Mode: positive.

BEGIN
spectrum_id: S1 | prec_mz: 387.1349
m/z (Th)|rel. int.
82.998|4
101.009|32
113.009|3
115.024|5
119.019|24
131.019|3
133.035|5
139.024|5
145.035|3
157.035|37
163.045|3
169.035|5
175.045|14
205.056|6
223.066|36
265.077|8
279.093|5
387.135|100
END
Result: No confident match or formula. Collision energy 27.5.

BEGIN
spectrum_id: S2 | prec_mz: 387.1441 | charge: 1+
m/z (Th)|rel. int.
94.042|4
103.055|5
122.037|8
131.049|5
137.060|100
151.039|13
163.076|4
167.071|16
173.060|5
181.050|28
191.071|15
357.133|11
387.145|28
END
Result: Ion formula C21H23O7+; adduct and structure open. (p = 1.00). Collision energy 27.5.
Assigned peaks: 103.055 C8H7+; 131.049 C9H7O+; 137.060 C8H9O2+; 151.039 C8H7O3+; 163.076 C10H11O2+; 167.071 C9H11O3+; 173.060 C11H9O2+; 181.050 C9H9O4+; 191.071 C11H11O3+ (C10H12O4 lost); 357.133 C20H21O6+ (CH2O lost); 387.145 precursor

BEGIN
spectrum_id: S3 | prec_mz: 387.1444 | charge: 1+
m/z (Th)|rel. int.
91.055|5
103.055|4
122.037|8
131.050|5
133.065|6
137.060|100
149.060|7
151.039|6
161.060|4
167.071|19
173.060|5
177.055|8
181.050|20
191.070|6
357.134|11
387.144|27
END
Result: Ion formula C21H23O7+; adduct and structure open. (p = 1.00). Collision energy 27.5.
Assigned peaks: 91.055 C7H7+; 103.055 C8H7+; 131.050 C9H7O+; 133.065 C9H9O+; 137.060 C8H9O2+; 149.060 C9H9O2+; 151.039 C8H7O3+; 161.060 C10H9O2+; 167.071 C9H11O3+; 173.060 C11H9O2+; 177.055 C10H9O3+; 181.050 C9H9O4+; 191.070 C11H11O3+ (C10H12O4 lost); 357.134 C20H21O6+ (CH2O lost); 387.144 precursor

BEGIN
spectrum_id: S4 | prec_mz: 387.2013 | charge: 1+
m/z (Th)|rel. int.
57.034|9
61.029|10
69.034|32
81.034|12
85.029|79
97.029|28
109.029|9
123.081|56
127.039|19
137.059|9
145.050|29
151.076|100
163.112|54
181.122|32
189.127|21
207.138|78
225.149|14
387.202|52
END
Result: Ion formula C19H31O8+; adduct and structure open. (p = 0.98). Collision energy 27.5.
Assigned peaks: 57.034 C3H5O+; 61.029 C2H5O2+; 69.034 C4H5O+; 81.034 C5H5O+; 85.029 C4H5O2+; 97.029 C5H5O2+; 109.029 C6H5O2+; 123.081 C8H11O+; 127.039 C6H7O3+; 137.059 C8H9O2+; 145.050 C6H9O4+; 151.076 C9H11O2+; 163.112 C11H15O+; 181.122 C11H17O2+; 189.127 C13H17O+ (C6H14O7 lost); 207.138 C13H19O2+ (C6H12O6 lost); 225.149 C13H21O3+ (C6H10O5 lost); 387.202 precursor

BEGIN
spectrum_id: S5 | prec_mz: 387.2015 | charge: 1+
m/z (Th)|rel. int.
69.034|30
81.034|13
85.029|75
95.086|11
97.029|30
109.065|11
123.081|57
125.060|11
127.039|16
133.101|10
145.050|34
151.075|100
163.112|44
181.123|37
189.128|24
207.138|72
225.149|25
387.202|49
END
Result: Ion formula C19H31O8+; adduct and structure open. (p = 0.98). Collision energy 27.5.
Assigned peaks: 69.034 C4H5O+; 81.034 C5H5O+; 85.029 C4H5O2+; 95.086 C7H11+; 97.029 C5H5O2+; 109.065 C7H9O+; 123.081 C8H11O+; 125.060 C7H9O2+; 127.039 C6H7O3+; 133.101 C10H13+; 145.050 C6H9O4+; 151.075 C9H11O2+; 163.112 C11H15O+; 181.123 C11H17O2+; 189.128 C13H17O+ (C6H14O7 lost); 207.138 C13H19O2+ (C6H12O6 lost); 225.149 C13H21O3+ (C6H10O5 lost); 387.202 precursor

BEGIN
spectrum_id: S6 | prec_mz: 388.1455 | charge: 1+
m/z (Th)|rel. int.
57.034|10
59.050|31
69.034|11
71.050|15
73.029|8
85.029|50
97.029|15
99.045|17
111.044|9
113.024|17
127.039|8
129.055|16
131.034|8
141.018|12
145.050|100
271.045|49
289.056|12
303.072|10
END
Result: C13H26NO12+; most likely C13H22O12 as [M+NH4]+. No structure assigned. (p = 0.99). Collision energy 27.5.
Assigned peaks: 57.034 C3H5O+; 59.050 C3H7O+; 69.034 C4H5O+; 71.050 C4H7O+; 73.029 C3H5O2+; 85.029 C4H5O2+; 97.029 C5H5O2+; 99.045 C5H7O2+; 111.044 C6H7O2+; 113.024 C5H5O3+; 127.039 C6H7O3+; 129.055 C6H9O3+; 131.034 C5H7O4+; 141.018 C6H5O4+; 145.050 C6H9O4+; 271.045 C11H11O8+ (C2H15NO4 lost); 289.056 C11H13O9+ (C2H13NO3 lost); 303.072 C12H15O9+ (CH11NO3 lost)

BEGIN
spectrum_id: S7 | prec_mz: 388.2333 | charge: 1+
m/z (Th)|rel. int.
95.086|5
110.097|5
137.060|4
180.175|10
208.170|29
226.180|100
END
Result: Ion formula C19H34NO7+; adduct and structure open. (p = 0.91). Collision energy 27.5.
Assigned peaks: 95.086 C7H11+; 110.097 C7H12N+; 137.060 C8H9O2+; 180.175 C12H22N+; 208.170 C13H22NO+ (C6H12O6 lost); 226.180 C13H24NO2+ (C6H10O5 lost)

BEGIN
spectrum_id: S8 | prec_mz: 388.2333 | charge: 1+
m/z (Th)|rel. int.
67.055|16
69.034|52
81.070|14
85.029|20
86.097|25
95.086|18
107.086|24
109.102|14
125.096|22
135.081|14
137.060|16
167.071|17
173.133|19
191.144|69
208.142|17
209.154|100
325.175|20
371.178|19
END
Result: Ion formula C19H34NO7+; adduct and structure open. (p = 1.00). Collision energy 27.5.
Assigned peaks: 67.055 C5H7+; 69.034 C4H5O+; 81.070 C6H9+; 85.029 C4H5O2+; 95.086 C7H11+; 107.086 C8H11+; 109.102 C8H13+; 125.096 C8H13O+; 135.081 C9H11O+; 137.060 C8H9O2+; 167.071 C9H11O3+; 173.133 C13H17+; 191.144 C13H19O+ (C6H15NO6 lost); 209.154 C13H21O2+ (C6H13NO5 lost)

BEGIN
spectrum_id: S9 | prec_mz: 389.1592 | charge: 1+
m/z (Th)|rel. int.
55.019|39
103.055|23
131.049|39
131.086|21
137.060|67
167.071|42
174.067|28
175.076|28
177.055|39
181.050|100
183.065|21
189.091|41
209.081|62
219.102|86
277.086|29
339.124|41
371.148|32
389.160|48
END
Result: Ion formula C21H25O7+; adduct and structure open. Class: Furanoid lignans. (p = 1.00). Collision energy 27.5.
Assigned peaks: 55.019 C3H3O+; 103.055 C8H7+; 131.049 C9H7O+; 131.086 C10H11+; 137.060 C8H9O2+; 167.071 C9H11O3+; 174.067 C11H10O2+•; 175.076 C11H11O2+; 177.055 C10H9O3+; 181.050 C9H9O4+; 183.065 C9H11O4+; 189.091 C12H13O2+; 209.081 C11H13O4+ (C10H12O3 lost); 219.102 C13H15O3+ (C8H10O4 lost); 277.086 C18H13O3+ (C3H12O4 lost); 339.124 C20H19O5+ (CH6O2 lost); 389.160 precursor

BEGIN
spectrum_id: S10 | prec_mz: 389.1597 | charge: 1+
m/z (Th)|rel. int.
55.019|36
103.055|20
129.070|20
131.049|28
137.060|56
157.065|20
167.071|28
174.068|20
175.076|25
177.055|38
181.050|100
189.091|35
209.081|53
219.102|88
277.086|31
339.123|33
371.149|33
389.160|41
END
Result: C21H25O7+; most likely C21H24O7 as [M+H]+. No structure assigned. (p = 0.75). Collision energy 27.5.
Structure candidates for C21H24O7 [M+H]+, most likely first: Medioresil, COc1cc(C2OCC3C(c4cc(OC)c(O)c(OC)c4)OCC23)ccc1O 12%; COc1cc(CC2COCC2C(=O)c2cc(OC)c(O)c(OC)c2)ccc1O (in silico) 11%; other 77%
Assigned peaks: 55.019 C3H3O+; 103.055 C8H7+; 129.070 C10H9+; 131.049 C9H7O+; 137.060 C8H9O2+; 157.065 C11H9O+; 167.071 C9H11O3+; 174.068 C11H10O2+•; 175.076 C11H11O2+; 177.055 C10H9O3+; 181.050 C9H9O4+; 189.091 C12H13O2+; 209.081 C11H13O4+ (C10H12O3 lost); 219.102 C13H15O3+ (C8H10O4 lost); 277.086 C18H13O3+ (C3H12O4 lost); 339.123 C20H19O5+ (CH6O2 lost); 371.149 C21H23O6+ (H2O lost); 389.160 precursor

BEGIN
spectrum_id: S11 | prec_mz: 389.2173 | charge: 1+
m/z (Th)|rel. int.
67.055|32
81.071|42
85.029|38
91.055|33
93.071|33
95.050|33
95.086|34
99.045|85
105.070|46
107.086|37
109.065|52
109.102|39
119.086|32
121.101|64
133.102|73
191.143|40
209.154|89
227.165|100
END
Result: Level 4: C19H32O8 | [M+H]+. Collision energy 27.5.
Assigned peaks: 67.055 C5H7+; 81.071 C6H9+; 85.029 C4H5O2+; 91.055 C7H7+; 93.071 C7H9+; 95.050 C6H7O+; 95.086 C7H11+; 99.045 C5H7O2+; 105.070 C8H9+; 107.086 C8H11+; 109.065 C7H9O+; 109.102 C8H13+; 119.086 C9H11+; 121.101 C9H13+; 133.102 C10H13+; 191.143 C13H19O+ (C6H14O7 lost); 209.154 C13H21O2+ (C6H12O6 lost); 227.165 C13H23O3+ (C6H10O5 lost)

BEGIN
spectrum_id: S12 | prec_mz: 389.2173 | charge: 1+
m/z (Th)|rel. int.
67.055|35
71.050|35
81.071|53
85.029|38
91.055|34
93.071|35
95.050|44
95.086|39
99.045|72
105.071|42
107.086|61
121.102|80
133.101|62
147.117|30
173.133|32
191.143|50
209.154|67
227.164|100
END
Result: C19H33O8+; most likely C19H32O8 as [M+H]+. No structure assigned. (p = 0.87). Collision energy 27.5.
Assigned peaks: 67.055 C5H7+; 71.050 C4H7O+; 81.071 C6H9+; 85.029 C4H5O2+; 91.055 C7H7+; 93.071 C7H9+; 95.050 C6H7O+; 95.086 C7H11+; 99.045 C5H7O2+; 105.071 C8H9+; 107.086 C8H11+; 121.102 C9H13+; 133.101 C10H13+; 147.117 C11H15+; 173.133 C13H17+; 191.143 C13H19O+ (C6H14O7 lost); 209.154 C13H21O2+ (C6H12O6 lost); 227.164 C13H23O3+ (C6H10O5 lost)

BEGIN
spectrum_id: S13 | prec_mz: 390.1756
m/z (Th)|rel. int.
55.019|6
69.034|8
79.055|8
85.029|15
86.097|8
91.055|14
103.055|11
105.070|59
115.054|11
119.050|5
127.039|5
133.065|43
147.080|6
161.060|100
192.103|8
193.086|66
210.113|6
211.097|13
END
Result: No confident match or formula. Collision energy 27.5.

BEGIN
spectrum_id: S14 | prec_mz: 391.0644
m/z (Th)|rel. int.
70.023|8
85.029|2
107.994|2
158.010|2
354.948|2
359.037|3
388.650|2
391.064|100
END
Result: No annotation. Collision energy 27.5.

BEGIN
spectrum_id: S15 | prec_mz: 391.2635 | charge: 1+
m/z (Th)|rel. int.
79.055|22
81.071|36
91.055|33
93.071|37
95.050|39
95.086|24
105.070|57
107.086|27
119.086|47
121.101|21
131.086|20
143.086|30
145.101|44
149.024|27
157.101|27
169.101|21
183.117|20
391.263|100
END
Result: Ion formula probably C27H35O2+. (p = 0.81). Collision energy 27.5.
Assigned peaks: 79.055 C6H7+; 81.071 C6H9+; 91.055 C7H7+; 93.071 C7H9+; 95.050 C6H7O+; 95.086 C7H11+; 105.070 C8H9+; 107.086 C8H11+; 119.086 C9H11+; 121.101 C9H13+; 131.086 C10H11+; 143.086 C11H11+; 145.101 C11H13+; 157.101 C12H13+; 169.101 C13H13+; 183.117 C14H15+; 391.263 precursor

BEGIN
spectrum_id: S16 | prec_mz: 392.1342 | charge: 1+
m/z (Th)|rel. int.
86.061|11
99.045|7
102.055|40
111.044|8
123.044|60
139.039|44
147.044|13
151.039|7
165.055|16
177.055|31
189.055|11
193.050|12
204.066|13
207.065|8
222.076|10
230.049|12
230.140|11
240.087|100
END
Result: Ion formula C19H22NO8+; adduct and structure open. (p = 0.99). Collision energy 27.5.
Assigned peaks: 86.061 C4H8NO+; 99.045 C5H7O2+; 102.055 C4H8NO2+; 111.044 C6H7O2+; 123.044 C7H7O2+; 139.039 C7H7O3+; 147.044 C9H7O2+; 151.039 C8H7O3+; 165.055 C9H9O3+; 177.055 C10H9O3+; 189.055 C11H9O3+; 193.050 C10H9O4+ (C9H13NO4 lost); 204.066 C11H10NO3+ (C8H12O5 lost); 207.065 C11H11O4+ (C8H11NO4 lost); 222.076 C11H12NO4+ (C8H10O4 lost); 240.087 C11H14NO5+ (C8H8O3 lost)

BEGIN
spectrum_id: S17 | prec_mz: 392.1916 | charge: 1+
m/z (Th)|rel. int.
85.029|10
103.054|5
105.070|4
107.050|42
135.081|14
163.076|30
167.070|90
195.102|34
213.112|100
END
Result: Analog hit: Dihydroconiferin | COc1cc(CCCO)ccc1OC1OC(CO)C(O)C(O)C1O | [M+NH4]+ | delta +30.0106 | +CH2O. That gives C17H26O9 ([M+NH4]+). Treat the relationship as a lead only. Collision energy 27.5.
Assigned peaks: 85.029 C4H5O2+; 103.054 C8H7+; 105.070 C8H9+; 135.081 C9H11O+; 163.076 C10H11O2+; 167.070 C9H11O3+; 195.102 C11H15O3+ (C6H15NO6 lost); 213.112 C11H17O4+ (C6H13NO5 lost)

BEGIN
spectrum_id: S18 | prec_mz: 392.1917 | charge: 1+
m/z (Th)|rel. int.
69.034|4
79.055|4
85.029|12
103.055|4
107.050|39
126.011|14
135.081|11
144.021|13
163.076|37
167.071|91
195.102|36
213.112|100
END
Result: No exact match. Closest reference: Dihydroconiferin, COc1cc(CCCO)ccc1OC1OC(CO)C(O)C(O)C1O ([M+NH4]+ 362.1809), shifted by +30.0106 (+CH2O). So [M+NH4]+ of C17H26O9. The formula is firmer than the structure. Collision energy 27.5.
Assigned peaks: 85.029 C4H5O2+; 103.055 C8H7+; 135.081 C9H11O+; 163.076 C10H11O2+; 167.071 C9H11O3+; 195.102 C11H15O3+ (C6H15NO6 lost); 213.112 C11H17O4+ (C6H13NO5 lost)

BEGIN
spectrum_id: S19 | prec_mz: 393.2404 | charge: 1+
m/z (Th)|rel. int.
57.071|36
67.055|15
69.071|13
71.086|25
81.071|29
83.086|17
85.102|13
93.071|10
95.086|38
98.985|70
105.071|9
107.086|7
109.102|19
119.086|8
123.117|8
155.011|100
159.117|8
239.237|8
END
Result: Ion formula C19H38O6P+; adduct and structure open. (p = 1.00). Collision energy 27.5.
Structure candidates for C19H37O6P [M+H]+, most likely first: CPA(16:0/0:0), CCCCCCCCCCCCCCCC(=O)OCC1COP(=O)(O)O1 30%; other 70%
Assigned peaks: 57.071 C4H9+; 67.055 C5H7+; 69.071 C5H9+; 71.086 C5H11+; 81.071 C6H9+; 83.086 C6H11+; 85.102 C6H13+; 93.071 C7H9+; 95.086 C7H11+; 98.985 H4O4P+; 105.071 C8H9+; 107.086 C8H11+; 109.102 C8H13+; 119.086 C9H11+; 123.117 C9H15+; 155.011 C3H8O5P+; 159.117 C12H15+; 239.237 C16H31O+ (C3H7O5P lost)

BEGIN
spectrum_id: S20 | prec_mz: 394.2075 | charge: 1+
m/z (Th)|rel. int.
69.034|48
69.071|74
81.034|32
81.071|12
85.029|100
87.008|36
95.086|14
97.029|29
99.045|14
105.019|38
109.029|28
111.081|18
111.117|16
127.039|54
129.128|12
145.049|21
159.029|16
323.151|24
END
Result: C17H32NO9+; most likely C17H28O9 as [M+NH4]+. No structure assigned. (p = 0.97). Collision energy 27.5.
Structure candidates for C17H28O9 [M+NH4]+, most likely first: C=CCCCCCCOC1OC(COC(=O)CC(=O)O)C(O)C(O)C1O (in silico) 14%; other 86%
Assigned peaks: 69.034 C4H5O+; 69.071 C5H9+; 81.034 C5H5O+; 81.071 C6H9+; 85.029 C4H5O2+; 87.008 C3H3O3+; 95.086 C7H11+; 97.029 C5H5O2+; 99.045 C5H7O2+; 105.019 C3H5O4+; 109.029 C6H5O2+; 111.081 C7H11O+; 111.117 C8H15+; 127.039 C6H7O3+; 129.128 C8H17O+; 145.049 C6H9O4+; 159.029 C6H7O5+; 323.151 C17H23O6+ (H9NO3 lost)

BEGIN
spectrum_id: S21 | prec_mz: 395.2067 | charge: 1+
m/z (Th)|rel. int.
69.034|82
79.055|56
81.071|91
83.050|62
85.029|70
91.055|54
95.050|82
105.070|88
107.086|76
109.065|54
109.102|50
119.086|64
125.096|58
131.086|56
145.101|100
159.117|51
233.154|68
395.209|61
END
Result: C21H31O7+; most likely C21H30O7 as [M+H]+. No structure assigned. (p = 0.82). Collision energy 27.5.
Assigned peaks: 69.034 C4H5O+; 79.055 C6H7+; 81.071 C6H9+; 83.050 C5H7O+; 85.029 C4H5O2+; 91.055 C7H7+; 95.050 C6H7O+; 105.070 C8H9+; 107.086 C8H11+; 109.065 C7H9O+; 109.102 C8H13+; 119.086 C9H11+; 125.096 C8H13O+; 131.086 C10H11+; 145.101 C11H13+; 159.117 C12H15+; 233.154 C15H21O2+ (C6H10O5 lost); 395.209 precursor

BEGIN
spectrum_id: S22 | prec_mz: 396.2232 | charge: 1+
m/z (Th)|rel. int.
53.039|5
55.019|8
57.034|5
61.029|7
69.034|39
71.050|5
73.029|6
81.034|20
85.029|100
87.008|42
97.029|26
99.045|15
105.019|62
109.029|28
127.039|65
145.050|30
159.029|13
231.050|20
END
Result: C17H34NO9+; most likely C17H30O9 as [M+NH4]+. No structure assigned. (p = 0.98). Collision energy 27.5.
Structure candidates for C17H30O9 [M+NH4]+, most likely first: CCCCCCCCOC1OC(COC(=O)CC(=O)O)C(O)C(O)C1O (in silico) 17%; other 83%
Assigned peaks: 53.039 C4H5+; 55.019 C3H3O+; 57.034 C3H5O+; 61.029 C2H5O2+; 69.034 C4H5O+; 71.050 C4H7O+; 73.029 C3H5O2+; 81.034 C5H5O+; 85.029 C4H5O2+; 87.008 C3H3O3+; 97.029 C5H5O2+; 99.045 C5H7O2+; 105.019 C3H5O4+; 109.029 C6H5O2+; 127.039 C6H7O3+; 145.050 C6H9O4+; 159.029 C6H7O5+

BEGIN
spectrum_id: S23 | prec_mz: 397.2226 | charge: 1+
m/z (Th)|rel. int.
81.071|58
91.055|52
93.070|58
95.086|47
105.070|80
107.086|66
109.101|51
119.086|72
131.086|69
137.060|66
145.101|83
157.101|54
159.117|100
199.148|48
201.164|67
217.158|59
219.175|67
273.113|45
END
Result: Ion formula C21H33O7+; adduct and structure open. (p = 0.97). Collision energy 27.5.
Assigned peaks: 81.071 C6H9+; 91.055 C7H7+; 93.070 C7H9+; 95.086 C7H11+; 105.070 C8H9+; 107.086 C8H11+; 109.101 C8H13+; 119.086 C9H11+; 131.086 C10H11+; 137.060 C8H9O2+; 145.101 C11H13+; 157.101 C12H13+; 159.117 C12H15+; 199.148 C15H19+ (C6H14O7 lost); 201.164 C15H21+ (C6H12O7 lost); 217.158 C15H21O+ (C6H12O6 lost); 219.175 C15H23O+ (C6H10O6 lost)

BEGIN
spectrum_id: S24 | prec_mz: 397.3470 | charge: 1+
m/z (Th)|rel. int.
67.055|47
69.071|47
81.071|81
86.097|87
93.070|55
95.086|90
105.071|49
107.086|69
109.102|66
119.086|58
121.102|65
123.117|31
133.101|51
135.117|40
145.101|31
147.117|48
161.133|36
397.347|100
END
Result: [M+H]+ of ergocalciferol (C28H44O); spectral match. C=C1CCC(O)CC1=CC=C1CCCC2(C)C1CCC2C(C)C=CC(C)C(C)C. Collision energy 27.5.
Assigned peaks: 67.055 C5H7+; 69.071 C5H9+; 81.071 C6H9+; 93.070 C7H9+; 95.086 C7H11+; 105.071 C8H9+; 107.086 C8H11+; 109.102 C8H13+; 119.086 C9H11+; 121.102 C9H13+; 123.117 C9H15+; 133.101 C10H13+; 135.117 C10H15+; 145.101 C11H13+; 147.117 C11H15+; 161.133 C12H17+; 397.347 precursor

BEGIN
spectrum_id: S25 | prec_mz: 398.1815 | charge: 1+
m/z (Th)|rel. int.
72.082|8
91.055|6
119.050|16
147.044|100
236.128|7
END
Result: Ion formula C19H28NO8+; adduct and structure open. (p = 0.99). Collision energy 27.5.
Assigned peaks: 72.082 C4H10N+; 91.055 C7H7+; 119.050 C8H7O+; 147.044 C9H7O2+; 236.128 C13H18NO3+ (C6H10O5 lost)

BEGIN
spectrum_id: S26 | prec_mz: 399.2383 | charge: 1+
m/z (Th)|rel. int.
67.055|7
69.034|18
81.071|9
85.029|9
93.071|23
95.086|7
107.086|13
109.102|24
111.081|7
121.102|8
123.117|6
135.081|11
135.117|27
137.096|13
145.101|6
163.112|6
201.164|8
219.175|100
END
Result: C21H35O7+; most likely C21H34O7 as [M+H]+. No structure assigned. (p = 0.99). Collision energy 27.5.
Assigned peaks: 67.055 C5H7+; 69.034 C4H5O+; 81.071 C6H9+; 85.029 C4H5O2+; 93.071 C7H9+; 95.086 C7H11+; 107.086 C8H11+; 109.102 C8H13+; 111.081 C7H11O+; 121.102 C9H13+; 123.117 C9H15+; 135.081 C9H11O+; 135.117 C10H15+; 137.096 C9H13O+; 145.101 C11H13+; 163.112 C11H15O+; 201.164 C15H21+ (C6H14O7 lost); 219.175 C15H23O+ (C6H12O6 lost)

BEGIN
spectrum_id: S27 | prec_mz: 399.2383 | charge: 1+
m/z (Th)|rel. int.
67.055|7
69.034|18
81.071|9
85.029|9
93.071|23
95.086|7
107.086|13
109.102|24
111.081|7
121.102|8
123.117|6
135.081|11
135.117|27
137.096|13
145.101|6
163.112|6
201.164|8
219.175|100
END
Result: C21H35O7+; most likely C21H34O7 as [M+H]+. No structure assigned. (p = 0.99). Collision energy 27.5.
Assigned peaks: 67.055 C5H7+; 69.034 C4H5O+; 81.071 C6H9+; 85.029 C4H5O2+; 93.071 C7H9+; 95.086 C7H11+; 107.086 C8H11+; 109.102 C8H13+; 111.081 C7H11O+; 121.102 C9H13+; 123.117 C9H15+; 135.081 C9H11O+; 135.117 C10H15+; 137.096 C9H13O+; 145.101 C11H13+; 163.112 C11H15O+; 201.164 C15H21+ (C6H14O7 lost); 219.175 C15H23O+ (C6H12O6 lost)

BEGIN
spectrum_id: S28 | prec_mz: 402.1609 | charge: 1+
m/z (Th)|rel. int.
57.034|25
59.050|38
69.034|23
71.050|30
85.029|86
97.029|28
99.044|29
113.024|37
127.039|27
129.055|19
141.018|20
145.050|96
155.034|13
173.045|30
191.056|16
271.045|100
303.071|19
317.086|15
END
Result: C14H28NO12+; most likely C14H24O12 as [M+NH4]+. No structure assigned. (p = 0.99). Collision energy 27.5.
Structure candidates for C14H24O12 [M+NH4]+, most likely first: COC(=O)C1OC(O)C(O)C(O)C1OC1OC(OC)C(OC)C(O)C1O 10%; COC1OC(OC)C(OC2OC(C(=O)O)C(OC)C(O)C2O)C(O)C1O (in silico) 7%; other 83%
Assigned peaks: 57.034 C3H5O+; 59.050 C3H7O+; 69.034 C4H5O+; 71.050 C4H7O+; 85.029 C4H5O2+; 97.029 C5H5O2+; 99.044 C5H7O2+; 113.024 C5H5O3+; 127.039 C6H7O3+; 129.055 C6H9O3+; 141.018 C6H5O4+; 145.050 C6H9O4+; 155.034 C7H7O4+; 173.045 C7H9O5+; 191.056 C7H11O6+; 271.045 C11H11O8+ (C3H17NO4 lost); 303.071 C12H15O9+ (C2H13NO3 lost)

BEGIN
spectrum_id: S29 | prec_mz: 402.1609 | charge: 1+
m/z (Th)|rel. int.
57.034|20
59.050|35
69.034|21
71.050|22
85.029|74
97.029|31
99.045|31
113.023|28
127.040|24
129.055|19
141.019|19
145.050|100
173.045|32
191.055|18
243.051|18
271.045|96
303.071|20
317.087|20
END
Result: C14H28NO12+; most likely C14H24O12 as [M+NH4]+. No structure assigned. (p = 0.99). Collision energy 27.5.
Structure candidates for C14H24O12 [M+NH4]+, most likely first: COC(=O)C1OC(O)C(O)C(O)C1OC1OC(OC)C(OC)C(O)C1O 10%; COC1OC(OC)C(OC2OC(C(=O)O)C(OC)C(O)C2O)C(O)C1O (in silico) 7%; other 83%
Assigned peaks: 57.034 C3H5O+; 59.050 C3H7O+; 69.034 C4H5O+; 71.050 C4H7O+; 85.029 C4H5O2+; 97.029 C5H5O2+; 99.045 C5H7O2+; 113.023 C5H5O3+; 127.040 C6H7O3+; 129.055 C6H9O3+; 141.019 C6H5O4+; 145.050 C6H9O4+; 173.045 C7H9O5+; 191.055 C7H11O6+; 271.045 C11H11O8+ (C3H17NO4 lost); 303.071 C12H15O9+ (C2H13NO3 lost); 317.087 C13H17O9+ (CH11NO3 lost)

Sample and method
Source given for the study: Euonymus alatus
Instrument: Q Exactive
Dataset: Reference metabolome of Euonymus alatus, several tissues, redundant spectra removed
